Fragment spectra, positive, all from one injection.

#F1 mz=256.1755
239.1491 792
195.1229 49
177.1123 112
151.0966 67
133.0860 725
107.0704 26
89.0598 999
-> C10H22O6, seen as [M+NH4]+; assigned to pentaethylene glycol, OCCOCCOCCOCCOCCO. Retention 148 s.
Annotated peaks: 89.0598 C4H9O2+ (*CCOCCO) | 133.0860 C6H13O3+ (*CCOCCOCCO) | 151.0966 C6H15O4+ (*OCCOCCOCCO) | 177.1123 C8H17O4+ (*CCOCCOCCOCCO) | 195.1229 C8H19O5+ (*OCCOCCOCCOCCO) | 239.1491 C10H23O6+ loss of NH3
Possible structures for C10H22O6 [M+NH4]+ (probability): pentaethylene glycol, OCCOCCOCCOCCOCCO: 0.91 | none of these: 0.09

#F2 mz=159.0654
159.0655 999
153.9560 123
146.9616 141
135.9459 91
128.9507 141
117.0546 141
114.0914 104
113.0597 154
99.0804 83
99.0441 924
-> Composition C7H11O4+; not identified further. Possibly formed in the source. Retention 150 s.
Annotated peaks: 99.0441 C5H7O2+ loss of C2H4O2 | 113.0597 C6H9O2+ loss of CH2O2 | 117.0546 C5H9O3+ loss of C2H2O | 159.0655 precursor

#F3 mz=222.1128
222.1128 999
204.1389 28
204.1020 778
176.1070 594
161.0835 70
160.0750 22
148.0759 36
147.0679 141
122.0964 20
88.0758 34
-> Likely formula C12H15NO3 ([M+H]+, ion C12H16NO3+). Retention 151 s.
Annotated peaks: 88.0758 C4H10NO+ | 147.0679 C9H9NO+• | 148.0759 C9H10NO+ loss of C3H6O2 | 176.1070 C11H14NO+ loss of CH2O2 | 204.1020 C12H14NO2+ loss of H2O | 222.1128 precursor

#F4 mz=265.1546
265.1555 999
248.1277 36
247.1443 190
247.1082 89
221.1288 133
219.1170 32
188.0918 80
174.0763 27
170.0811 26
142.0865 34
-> Composition C14H21N2O3+; not identified further. Retention 156 s.
Annotated peaks: 142.0865 C7H12NO2+ | 170.0811 C8H12NO3+ loss of C6H9N | 221.1288 C12H17N2O2+ loss of C2H4O | 247.1443 C14H19N2O2+ loss of H2O | 248.1277 C14H18NO3+ loss of NH3 | 265.1555 precursor

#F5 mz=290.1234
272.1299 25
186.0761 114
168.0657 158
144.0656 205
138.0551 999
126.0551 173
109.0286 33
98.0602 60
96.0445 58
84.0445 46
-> Composition C12H20NO7+; not identified further. Retention 156 s.
Annotated peaks: 84.0445 C4H6NO+ | 96.0445 C5H6NO+ | 98.0602 C5H8NO+ | 126.0551 C6H8NO2+ | 138.0551 C7H8NO2+ | 144.0656 C6H10NO3+ | 168.0657 C8H10NO3+ | 186.0761 C8H12NO4+

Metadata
Source given for the study: environmental samples
Acquired on: Q Exactive
Sample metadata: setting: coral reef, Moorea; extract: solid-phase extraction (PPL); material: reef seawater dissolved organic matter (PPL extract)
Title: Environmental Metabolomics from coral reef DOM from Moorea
